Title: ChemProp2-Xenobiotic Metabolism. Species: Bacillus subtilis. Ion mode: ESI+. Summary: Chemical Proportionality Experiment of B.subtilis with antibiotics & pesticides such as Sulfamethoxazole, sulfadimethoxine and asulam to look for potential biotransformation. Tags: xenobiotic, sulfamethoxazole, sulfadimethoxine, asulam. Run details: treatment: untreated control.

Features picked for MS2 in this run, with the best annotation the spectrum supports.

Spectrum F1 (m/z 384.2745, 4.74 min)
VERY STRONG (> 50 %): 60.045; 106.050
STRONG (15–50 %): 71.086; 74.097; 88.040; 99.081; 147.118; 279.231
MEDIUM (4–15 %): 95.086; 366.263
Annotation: Ion C21H38NO5+, likely [M+H]+ of C21H37NO5; structure open. Likely class: Carboxylic acids and derivatives.
Assigned peaks: 147.118 C11H15+; 106.050 C3H8NO3+; 99.081 C6H11O+; 95.086 C7H11+; 88.040 C3H6NO2+; 74.097 C4H12N+; 71.086 C5H11+; 60.045 C2H6NO+

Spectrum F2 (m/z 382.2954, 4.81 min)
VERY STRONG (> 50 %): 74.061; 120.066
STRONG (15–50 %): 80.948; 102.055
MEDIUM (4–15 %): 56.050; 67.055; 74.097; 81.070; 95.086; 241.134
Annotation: Composition C22H40NO4+; not identified further.
Assigned peaks: 120.066 C4H10NO3+; 102.055 C4H8NO2+; 95.086 C7H11+; 81.070 C6H9+; 74.097 C4H12N+; 74.061 C3H8NO+; 67.055 C5H7+; 56.050 C3H6N+

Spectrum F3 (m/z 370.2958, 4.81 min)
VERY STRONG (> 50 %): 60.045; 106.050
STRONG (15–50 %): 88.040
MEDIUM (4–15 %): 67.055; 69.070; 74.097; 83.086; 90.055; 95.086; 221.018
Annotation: Composition C21H40NO4+; not identified further. Likely class: Carboxylic acids and derivatives.
Assigned peaks: 106.050 C3H8NO3+; 95.086 C7H11+; 90.055 C3H8NO2+; 88.040 C3H6NO2+; 83.086 C6H11+; 74.097 C4H12N+; 69.070 C5H9+; 67.055 C5H7+; 60.045 C2H6NO+

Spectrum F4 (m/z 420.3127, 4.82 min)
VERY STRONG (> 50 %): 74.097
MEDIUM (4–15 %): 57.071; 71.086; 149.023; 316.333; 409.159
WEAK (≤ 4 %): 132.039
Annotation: Composition C25H42NO4+; not identified further.
Assigned peaks: 149.023 C8H5O3+; 74.097 C4H12N+; 71.086 C5H11+; 57.071 C4H9+

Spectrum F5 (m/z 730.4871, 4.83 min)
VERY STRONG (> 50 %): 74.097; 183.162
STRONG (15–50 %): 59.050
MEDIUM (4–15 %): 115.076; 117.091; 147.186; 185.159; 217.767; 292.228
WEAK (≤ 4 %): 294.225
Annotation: Unassigned.

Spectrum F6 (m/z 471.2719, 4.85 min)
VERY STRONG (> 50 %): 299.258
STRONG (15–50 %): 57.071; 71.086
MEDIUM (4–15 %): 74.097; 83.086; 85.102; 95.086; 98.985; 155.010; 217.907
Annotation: [M+H]+ of LPG 15:0, C21H43O9P.
Assigned peaks: 299.258 C18H35O3+; 155.010 C3H8O5P+; 98.985 H4O4P+; 95.086 C7H11+; 85.102 C6H13+; 83.086 C6H11+; 71.086 C5H11+; 57.071 C4H9+

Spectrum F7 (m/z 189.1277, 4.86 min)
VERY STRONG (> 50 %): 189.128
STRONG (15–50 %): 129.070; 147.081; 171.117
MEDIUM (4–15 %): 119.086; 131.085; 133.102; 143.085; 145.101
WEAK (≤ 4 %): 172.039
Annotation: Composition C13H17O+; not identified further.
Assigned peaks: 189.128 precursor; 171.117 C13H15+ (loss of H2O); 147.081 C10H11O+ (loss of C3H6); 145.101 C11H13+ (loss of C2H4O); 143.085 C11H11+ (loss of C2H6O); 133.102 C10H13+ (loss of C3H4O); 131.085 C10H11+ (loss of C3H6O); 129.070 C10H9+ (loss of C3H8O); 119.086 C9H11+ (loss of C4H6O)

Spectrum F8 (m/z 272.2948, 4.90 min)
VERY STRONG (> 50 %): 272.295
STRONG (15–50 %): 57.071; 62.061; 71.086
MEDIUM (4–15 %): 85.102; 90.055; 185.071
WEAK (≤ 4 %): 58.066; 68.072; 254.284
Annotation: Ion C17H38NO+, likely [M+H]+ of C17H37NO; structure open.
Chance of each structure for C17H37NO [M+H]+: CCCCCCCCCCCCCC(C)NCCO (in silico) (0.12); 2-pentadecoxyethanamine, CCCCCCCCCCCCCCCOCCN (0.10); something else (0.78)
Assigned peaks: 272.295 precursor; 254.284 C17H36N+ (loss of H2O); 85.102 C6H13+; 71.086 C5H11+; 62.061 C2H8NO+; 58.066 C3H8N+; 57.071 C4H9+

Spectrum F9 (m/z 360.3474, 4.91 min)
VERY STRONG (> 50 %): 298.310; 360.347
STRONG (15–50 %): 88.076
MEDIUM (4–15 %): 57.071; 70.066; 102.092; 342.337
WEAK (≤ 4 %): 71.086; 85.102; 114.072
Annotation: Ion C21H46NO3+, likely [M+H]+ of C21H45NO3; structure open.
Chance of each structure for C21H45NO3 [M+H]+: CCCCCCCCCCCCCCCN(CCO)CCOCCO (in silico) (0.22); something else (0.78)
Assigned peaks: 360.347 precursor; 342.337 C21H44NO2+ (loss of H2O); 298.310 C19H40NO+ (loss of C2H6O2); 102.092 C5H12NO+; 88.076 C4H10NO+; 71.086 C5H11+; 70.066 C4H8N+; 57.071 C4H9+

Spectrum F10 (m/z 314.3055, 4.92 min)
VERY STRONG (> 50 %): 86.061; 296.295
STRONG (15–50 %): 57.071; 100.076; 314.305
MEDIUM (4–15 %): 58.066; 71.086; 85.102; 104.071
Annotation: Ion C19H40NO2+, likely [M+H]+ of C19H39NO2; structure open.
Assigned peaks: 314.305 precursor; 296.295 C19H38NO+ (loss of H2O); 104.071 C4H10NO2+; 100.076 C5H10NO+; 86.061 C4H8NO+; 85.102 C6H13+; 71.086 C5H11+; 58.066 C3H8N+; 57.071 C4H9+

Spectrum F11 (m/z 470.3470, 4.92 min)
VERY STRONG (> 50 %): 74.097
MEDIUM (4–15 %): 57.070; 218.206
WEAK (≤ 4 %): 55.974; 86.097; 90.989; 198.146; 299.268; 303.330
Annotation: Composition C26H48NO6+; not identified further.
Assigned peaks: 74.097 C4H12N+; 57.070 C4H9+

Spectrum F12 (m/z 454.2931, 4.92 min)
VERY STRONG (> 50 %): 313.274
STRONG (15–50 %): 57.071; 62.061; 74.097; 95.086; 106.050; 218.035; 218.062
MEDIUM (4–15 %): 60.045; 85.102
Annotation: lysophosphatidylethanolamine; LPE 16:0; C21H44NO7P; [M+H]+.
Assigned peaks: 313.274 C19H37O3+; 218.035 C8H11O5P+•; 106.050 C3H8NO3+; 95.086 C7H11+; 85.102 C6H13+; 74.097 C4H12N+; 62.061 C2H8NO+; 60.045 C2H6NO+; 57.071 C4H9+

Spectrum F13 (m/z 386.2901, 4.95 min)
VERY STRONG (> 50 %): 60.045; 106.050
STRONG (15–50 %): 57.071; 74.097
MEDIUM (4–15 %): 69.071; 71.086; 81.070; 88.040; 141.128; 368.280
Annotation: Ion C21H40NO5+, likely [M+H]+ of C21H39NO5; structure open. Likely class: Carboxylic acids and derivatives.
Assigned peaks: 368.280 C21H38NO4+ (loss of H2O); 141.128 C9H17O+; 106.050 C3H8NO3+; 88.040 C3H6NO2+; 81.070 C6H9+; 74.097 C4H12N+; 71.086 C5H11+; 69.071 C5H9+; 60.045 C2H6NO+; 57.071 C4H9+

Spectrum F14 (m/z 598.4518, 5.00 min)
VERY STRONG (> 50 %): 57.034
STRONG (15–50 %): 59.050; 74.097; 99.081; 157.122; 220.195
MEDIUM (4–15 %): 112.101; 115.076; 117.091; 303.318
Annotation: Composition C30H64NO10+; not identified further. Likely class: Organooxygen compounds.
Assigned peaks: 157.122 C9H17O2+; 117.091 C6H13O2+; 115.076 C6H11O2+; 99.081 C6H11O+; 59.050 C3H7O+; 57.034 C3H5O+

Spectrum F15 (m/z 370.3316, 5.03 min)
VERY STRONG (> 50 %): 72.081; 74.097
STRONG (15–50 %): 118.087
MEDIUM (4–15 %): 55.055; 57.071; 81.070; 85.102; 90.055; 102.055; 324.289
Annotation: Ion C22H44NO3+, likely [M+H]+ of C22H43NO3; structure open. Likely class: Carboxylic acids and derivatives.
Assigned peaks: 324.289 C20H38NO2+ (loss of C2H6O); 118.087 C5H12NO2+; 102.055 C4H8NO2+; 90.055 C3H8NO2+; 85.102 C6H13+; 81.070 C6H9+; 74.097 C4H12N+; 72.081 C4H10N+; 57.071 C4H9+; 55.055 C4H7+

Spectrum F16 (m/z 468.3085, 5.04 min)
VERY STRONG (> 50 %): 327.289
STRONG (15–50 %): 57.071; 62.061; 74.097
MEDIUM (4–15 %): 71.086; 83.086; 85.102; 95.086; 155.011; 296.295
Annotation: Lipid: LPE 17:0 (C22H46NO7P, [M+H]+). The spectrum gives chain length, not branching or attachment site.
Assigned peaks: 327.289 C20H39O3+; 296.295 C19H38NO+; 155.011 C3H8O5P+; 95.086 C7H11+; 85.102 C6H13+; 83.086 C6H11+; 74.097 C4H12N+; 71.086 C5H11+; 62.061 C2H8NO+; 57.071 C4H9+

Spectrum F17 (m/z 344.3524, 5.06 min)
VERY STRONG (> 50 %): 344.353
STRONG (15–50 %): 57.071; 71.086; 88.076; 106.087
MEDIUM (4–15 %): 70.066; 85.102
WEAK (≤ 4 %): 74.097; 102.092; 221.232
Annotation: Composition C21H46NO2+; not identified further.
Assigned peaks: 344.353 precursor; 85.102 C6H13+; 71.086 C5H11+; 57.071 C4H9+

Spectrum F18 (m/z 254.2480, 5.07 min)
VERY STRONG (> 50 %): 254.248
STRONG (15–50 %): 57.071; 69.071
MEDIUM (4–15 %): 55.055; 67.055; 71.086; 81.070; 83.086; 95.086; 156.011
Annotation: Composition C16H32NO+; not identified further.
Assigned peaks: 254.248 precursor; 95.086 C7H11+; 83.086 C6H11+; 81.070 C6H9+; 71.086 C5H11+; 69.071 C5H9+; 67.055 C5H7+; 57.071 C4H9+; 55.055 C4H7+

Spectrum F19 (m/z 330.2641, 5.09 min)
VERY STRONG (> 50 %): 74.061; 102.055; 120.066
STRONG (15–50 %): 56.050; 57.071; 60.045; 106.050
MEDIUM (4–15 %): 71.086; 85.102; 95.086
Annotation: Ion C18H36NO4+, likely [M+H]+ of C18H35NO4; structure open. Likely class: Carboxylic acids and derivatives.
Assigned peaks: 120.066 C4H10NO3+; 106.050 C3H8NO3+; 102.055 C4H8NO2+; 95.086 C7H11+; 85.102 C6H13+; 74.061 C3H8NO+; 71.086 C5H11+; 60.045 C2H6NO+; 57.071 C4H9+; 56.050 C3H6N+

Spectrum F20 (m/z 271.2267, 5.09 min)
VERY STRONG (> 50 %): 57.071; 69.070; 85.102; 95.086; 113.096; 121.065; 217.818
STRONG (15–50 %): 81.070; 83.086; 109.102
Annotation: Composition C16H31O3+; not identified further.
Assigned peaks: 121.065 C8H9O+; 113.096 C7H13O+; 109.102 C8H13+; 95.086 C7H11+; 85.102 C6H13+; 83.086 C6H11+; 81.070 C6H9+; 69.070 C5H9+; 57.071 C4H9+

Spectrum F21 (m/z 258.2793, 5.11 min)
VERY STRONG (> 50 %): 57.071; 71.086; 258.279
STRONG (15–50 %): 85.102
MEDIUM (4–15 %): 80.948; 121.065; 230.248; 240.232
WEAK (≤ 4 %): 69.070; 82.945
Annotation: Composition C16H36NO+; not identified further.
Assigned peaks: 258.279 precursor; 230.248 C14H32NO+ (loss of C2H4); 85.102 C6H13+; 71.086 C5H11+; 57.071 C4H9+

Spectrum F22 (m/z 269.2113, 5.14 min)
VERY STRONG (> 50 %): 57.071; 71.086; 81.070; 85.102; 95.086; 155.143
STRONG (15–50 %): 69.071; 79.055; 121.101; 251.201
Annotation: Composition C16H29O3+; not identified further.
Assigned peaks: 251.201 C16H27O2+ (loss of H2O); 155.143 C10H19O+; 121.101 C9H13+; 95.086 C7H11+; 85.102 C6H13+; 81.070 C6H9+; 79.055 C6H7+; 71.086 C5H11+; 69.071 C5H9+; 57.071 C4H9+

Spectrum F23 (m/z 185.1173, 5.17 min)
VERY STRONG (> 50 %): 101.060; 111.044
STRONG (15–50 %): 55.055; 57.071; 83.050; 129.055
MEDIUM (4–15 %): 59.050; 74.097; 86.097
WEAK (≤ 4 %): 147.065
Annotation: Composition C10H17O3+; not identified further. Likely class: Fatty Acyls.
Assigned peaks: 129.055 C6H9O3+ (loss of C4H8); 111.044 C6H7O2+ (loss of C4H10O); 101.060 C5H9O2+ (loss of C5H8O); 83.050 C5H7O+; 59.050 C3H7O+; 57.071 C4H9+; 55.055 C4H7+

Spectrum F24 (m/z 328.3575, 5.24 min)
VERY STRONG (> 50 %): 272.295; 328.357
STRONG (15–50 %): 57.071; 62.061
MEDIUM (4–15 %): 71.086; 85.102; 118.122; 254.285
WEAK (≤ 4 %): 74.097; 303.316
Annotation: Ion C21H46NO+, likely [M+H]+ of C21H45NO; structure open. Likely class: Organonitrogen compounds.
Assigned peaks: 328.357 precursor; 272.295 C17H38NO+ (loss of C4H8); 254.285 C17H36N+ (loss of C4H10O); 118.122 C6H16NO+; 85.102 C6H13+; 74.097 C4H12N+; 71.086 C5H11+; 62.061 C2H8NO+; 57.071 C4H9+

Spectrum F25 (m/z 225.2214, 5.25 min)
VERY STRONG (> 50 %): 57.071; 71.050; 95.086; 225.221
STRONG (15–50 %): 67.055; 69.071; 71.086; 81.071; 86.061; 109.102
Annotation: Composition C15H29O+; not identified further.
Assigned peaks: 225.221 precursor; 109.102 C8H13+; 95.086 C7H11+; 81.071 C6H9+; 71.086 C5H11+; 71.050 C4H7O+; 69.071 C5H9+; 67.055 C5H7+; 57.071 C4H9+

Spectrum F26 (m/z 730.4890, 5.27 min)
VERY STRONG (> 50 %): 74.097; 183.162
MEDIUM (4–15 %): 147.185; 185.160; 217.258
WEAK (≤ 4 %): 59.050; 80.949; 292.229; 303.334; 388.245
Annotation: Unassigned.

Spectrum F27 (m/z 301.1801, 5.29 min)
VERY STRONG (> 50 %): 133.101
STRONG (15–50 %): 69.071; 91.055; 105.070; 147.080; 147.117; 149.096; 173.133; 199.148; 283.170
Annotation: Composition C19H25O3+; not identified further.
Assigned peaks: 283.170 C19H23O2+ (loss of H2O); 199.148 C15H19+; 173.133 C13H17+; 149.096 C10H13O+; 147.117 C11H15+; 147.080 C10H11O+; 133.101 C10H13+; 105.070 C8H9+; 91.055 C7H7+; 69.071 C5H9+

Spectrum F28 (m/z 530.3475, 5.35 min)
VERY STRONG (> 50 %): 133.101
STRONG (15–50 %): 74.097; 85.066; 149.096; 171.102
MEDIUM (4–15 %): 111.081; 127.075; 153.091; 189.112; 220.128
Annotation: Composition C31H48NO6+; not identified further. Likely class: Benzene and substituted derivatives.
Assigned peaks: 189.112 C9H17O4+; 171.102 C9H15O3+; 153.091 C9H13O2+; 149.096 C10H13O+; 133.101 C10H13+; 127.075 C7H11O2+; 111.081 C7H11O+; 85.066 C5H9O+

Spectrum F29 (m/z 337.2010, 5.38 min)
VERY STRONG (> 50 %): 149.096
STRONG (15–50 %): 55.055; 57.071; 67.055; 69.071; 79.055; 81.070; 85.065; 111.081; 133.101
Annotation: Ion C19H29O5+, likely [M+H]+ of C19H28O5; structure open.
Assigned peaks: 149.096 C10H13O+; 133.101 C10H13+; 111.081 C7H11O+; 85.065 C5H9O+; 81.070 C6H9+; 79.055 C6H7+; 69.071 C5H9+; 67.055 C5H7+; 57.071 C4H9+; 55.055 C4H7+

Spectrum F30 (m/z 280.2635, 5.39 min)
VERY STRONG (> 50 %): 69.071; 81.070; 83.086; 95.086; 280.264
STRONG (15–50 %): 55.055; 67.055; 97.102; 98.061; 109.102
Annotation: Composition C18H34NO+; not identified further. Likely class: Fatty Acyls.
Assigned peaks: 280.264 precursor; 109.102 C8H13+; 98.061 C5H8NO+; 97.102 C7H13+; 95.086 C7H11+; 83.086 C6H11+; 81.070 C6H9+; 69.071 C5H9+; 67.055 C5H7+; 55.055 C4H7+

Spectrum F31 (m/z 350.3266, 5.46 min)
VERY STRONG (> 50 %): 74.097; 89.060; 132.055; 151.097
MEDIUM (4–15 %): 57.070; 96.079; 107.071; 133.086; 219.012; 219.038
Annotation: Composition C19H44NO4+; not identified further. Likely class: Organooxygen compounds.
Assigned peaks: 151.097 C6H15O4+; 107.071 C4H11O3+; 57.070 C4H9+

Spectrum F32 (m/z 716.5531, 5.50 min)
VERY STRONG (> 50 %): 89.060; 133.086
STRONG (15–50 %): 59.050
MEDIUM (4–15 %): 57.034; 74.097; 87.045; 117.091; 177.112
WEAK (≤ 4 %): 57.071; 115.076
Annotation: Ion C36H78NO12+, likely [M+NH4]+ of C36H74O12; structure open. Likely class: Organooxygen compounds.
Chance of each structure for C36H74O12 [M+NH4]+: CCCCCCCCCCCCCCOCCOCCOCCOCCOCCOCCOCCOCCOCCOCCOCCO (0.44); something else (0.56)
Assigned peaks: 177.112 C8H17O4+; 133.086 C6H13O3+; 117.091 C6H13O2+; 89.060 C4H9O2+; 87.045 C4H7O2+; 59.050 C3H7O+; 57.034 C3H5O+

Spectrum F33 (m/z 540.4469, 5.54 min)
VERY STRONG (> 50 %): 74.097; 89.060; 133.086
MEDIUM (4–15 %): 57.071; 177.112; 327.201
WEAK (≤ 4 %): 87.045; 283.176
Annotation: Composition C28H62NO8+; not identified further. Likely class: Organooxygen compounds.
Assigned peaks: 327.201 C14H31O8+; 57.071 C4H9+

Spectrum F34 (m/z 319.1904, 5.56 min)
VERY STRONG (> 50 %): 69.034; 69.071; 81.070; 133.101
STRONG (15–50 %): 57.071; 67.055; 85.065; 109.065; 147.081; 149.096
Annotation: Ion C19H27O4+, likely [M+H]+ of C19H26O4; structure open.
Assigned peaks: 149.096 C10H13O+; 147.081 C10H11O+; 133.101 C10H13+; 109.065 C7H9O+; 85.065 C5H9O+; 81.070 C6H9+; 69.071 C5H9+; 69.034 C4H5O+; 67.055 C5H7+; 57.071 C4H9+

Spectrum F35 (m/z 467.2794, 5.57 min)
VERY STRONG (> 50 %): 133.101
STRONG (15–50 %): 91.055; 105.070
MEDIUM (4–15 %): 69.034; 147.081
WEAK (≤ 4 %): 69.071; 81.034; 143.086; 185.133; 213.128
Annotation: Best ion formula, uncertain: C29H39O5+.
Assigned peaks: 147.081 C10H11O+; 133.101 C10H13+; 105.070 C8H9+; 91.055 C7H7+; 69.034 C4H5O+

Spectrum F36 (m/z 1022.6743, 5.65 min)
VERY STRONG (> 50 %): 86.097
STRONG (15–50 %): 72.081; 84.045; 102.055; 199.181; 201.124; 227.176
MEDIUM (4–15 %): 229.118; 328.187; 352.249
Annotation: Ion C52H92N7O13+, likely [M+H]+ of C52H91N7O13; structure open.
Chance of each structure for C52H91N7O13 [M+H]+: CC(C)CCCCCCCCCC1CC(=O)NC(CCC(=O)O)C(=O)NC(CC(C)C)C(=O)NC(CC(C)C)C(=O)NC(C(C)C)C(=O)NC(CC(=O)O)C(=O)NC(CC(C)C)C(=O)NC(C(C)C)C(=O)O1 (0.44); CCC(C)CCCCCCCCC1CC(=O)NC(CCC(=O)O)C(=O)NC(CC(C)C)C(=O)NC(CC(C)C)C(=O)NC(C(C)C)C(=O)NC(CC(=O)O)C(=O)NC(CC(C)C)C(=O)NC(C(C)C)C(=O)O1 (0.12); CCCCCCCCCCCCCC1OC(=O)C(CC(C)C)NC(=O)C(CC(C)C)NC(=O)C(CC(=O)O)NC(=O)C(C(C)C)NC(=O)C(CC(C)C)NC(=O)C(C(C)C)NC(=O)C(CCC(=O)O)NC1=O (0.04); something else (0.40)
Assigned peaks: 352.249 C20H34NO4+; 328.187 C15H26N3O5+; 229.118 C10H17N2O4+; 227.176 C12H23N2O2+; 201.124 C9H17N2O3+; 199.181 C11H23N2O+; 102.055 C4H8NO2+; 86.097 C5H12N+; 84.045 C4H6NO+; 72.081 C4H10N+

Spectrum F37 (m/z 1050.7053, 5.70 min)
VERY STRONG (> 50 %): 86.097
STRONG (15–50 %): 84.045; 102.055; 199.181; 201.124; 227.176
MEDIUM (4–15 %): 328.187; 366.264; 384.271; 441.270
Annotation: Ion C54H96N7O13+, likely [M+H]+ of C54H95N7O13; structure open. Likely class: Peptidomimetics.
Chance of each structure for C54H95N7O13 [M+H]+: Surfactin D, CC(C)CCCCCCCCCCC1CC(=O)NC(CCC(=O)O)C(=O)NC(CC(C)C)C(=O)NC(CC(C)C)C(=O)NC(C(C)C)C(=O)NC(CC(=O)O)C(=O)NC(CC(C)C)C(=O)NC(CC(C)C)C(=O)O1 (0.15); CCCCCCCCCCCCCC1CC(=O)NC(CCC(=O)O)C(=O)NC(CC(C)C)C(=O)NC(CC(C)C)C(=O)NC(C(C)C)C(=O)NC(CC(=O)O)C(=O)NC(CC(C)C)C(=O)NC(CC(C)C)C(=O)O1 (in silico) (0.14); CCC(C)C1NC(=O)C(CC(C)C)NC(=O)C(CC(=O)O)NC(=O)C(C(C)C)NC(=O)C(CC(C)C)NC(=O)C(CC(C)C)NC(=O)C(CCC(=O)O)NC(=O)CC(CCCCCCCCCCC(C)C)OC1=O (in silico) (0.04); something else (0.67)
Assigned peaks: 441.270 C20H41O10+; 366.264 C21H36NO4+; 328.187 C15H26N3O5+; 227.176 C12H23N2O2+; 201.124 C9H17N2O3+; 199.181 C11H23N2O+; 102.055 C4H8NO2+; 86.097 C5H12N+; 84.045 C4H6NO+

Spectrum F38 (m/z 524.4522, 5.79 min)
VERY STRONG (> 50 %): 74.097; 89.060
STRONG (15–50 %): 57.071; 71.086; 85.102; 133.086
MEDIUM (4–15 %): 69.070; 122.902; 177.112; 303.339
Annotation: Composition C28H62NO7+; not identified further. Likely class: Organooxygen compounds.
Assigned peaks: 85.102 C6H13+; 71.086 C5H11+; 69.070 C5H9+; 57.071 C4H9+
